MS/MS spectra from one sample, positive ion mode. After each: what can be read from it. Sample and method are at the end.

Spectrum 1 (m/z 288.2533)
288.254 : 25 <C16H34NO3+ (precursor)>; 227.199 : 20 <C14H27O2+>; 106.086 : 100 <C4H12NO2+>; 88.076 : 48 <C4H10NO+>; 81.983 : 14; 78.060 : 14; 63.061 : 12
-> [M+H]+ of C16H33NO3: Lauryl diethanolamide, CCCCCCCCCCCC(=O)N(CCO)CCO, or an isomer much like it. Confidence 0.97. Retention time: 254 s. Collision energy 30.
Possible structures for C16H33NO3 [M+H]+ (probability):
  Lauryl diethanolamide, CCCCCCCCCCCC(=O)N(CCO)CCO: 16%
  something else: 84%

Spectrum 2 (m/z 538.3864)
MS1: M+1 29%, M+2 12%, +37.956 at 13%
538.387 : 22 <C27H57NO7P+ (precursor)>; 520.378 : 12; 283.262 : 16 <C18H35O2+>; 184.073 : 100 <C5H15NO4P+>; 104.107 : 52 <C5H14NO+>; 88.112 : 9 <C5H14N+>
-> Level 3: LPC 19:0 | C27H56NO7P | [M+H]+. Retention time: 258 s. Collision energy 30.

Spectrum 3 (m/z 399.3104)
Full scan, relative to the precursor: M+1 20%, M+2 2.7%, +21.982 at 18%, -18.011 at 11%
399.306 : 4 <C23H43O5+ (precursor)>; 299.315 : 5; 288.892 : 4; 266.050 : 3; 157.049 : 100 <C7H9O4+>; 113.132 : 4 <C8H17+>; 111.044 : 51 <C6H7O2+>; 71.946 : 3; 71.085 : 16 <C5H11+>; 59.060 : 5; 57.070 : 10 <C4H9+>
-> Ion C23H43O5+, likely [M+H]+ of C23H42O5; structure open. Confidence 0.97. Retention time: 261 s. Collision energy 30.

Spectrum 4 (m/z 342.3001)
150.953 : 18; 104.070 : 100 <C4H10NO2+>; 88.112 : 52 <C5H14N+>; 64.088 : 19
-> Ion formula C20H40NO3+; adduct and structure open. Confidence 0.95. Retention time: 263 s. Collision energy 30.

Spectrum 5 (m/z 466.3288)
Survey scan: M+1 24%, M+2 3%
466.329 : 25 <C23H49NO6P+ (precursor)>; 448.318 : 17 <C23H47NO5P+>; 392.291 : 8 <C20H43NO4P+>; 312.326 : 37 <C20H42NO+>; 295.321 : 4; 294.315 : 100 <C20H40N+>; 155.011 : 5 <C3H8O5P+>
-> Ion C23H49NO6P+, likely [M+H]+ of C23H48NO6P; structure open. Confidence 0.97. Retention time: 267 s. Collision energy 30.

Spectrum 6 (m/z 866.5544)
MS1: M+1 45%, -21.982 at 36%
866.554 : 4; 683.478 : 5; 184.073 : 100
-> Unassigned. Retention time: 268 s. Collision energy 30.

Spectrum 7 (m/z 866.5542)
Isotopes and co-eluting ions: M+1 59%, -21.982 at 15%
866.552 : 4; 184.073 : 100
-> Unknown. Retention time: 273 s. Collision energy 30.

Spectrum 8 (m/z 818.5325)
184.073 : 100 <C5H15NO4P+>; 86.096 : 4
-> [M+H]+ of PC 38:8;O, C46H76NO9P. Confidence 0.94. Retention time: 274 s. Collision energy 30.

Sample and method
Sample origin: Caenorhabditis elegans
Acquired on: Thermo Orbitrap ID-X Tribrid
Material: whole worms (day 1 adults)
Genotype: osm-8(dr170) mutant
Medium: NGM plates with OP50, 51 mM NaCl
Time: day 1 adult
Method: positive mode lipidomics, C18
This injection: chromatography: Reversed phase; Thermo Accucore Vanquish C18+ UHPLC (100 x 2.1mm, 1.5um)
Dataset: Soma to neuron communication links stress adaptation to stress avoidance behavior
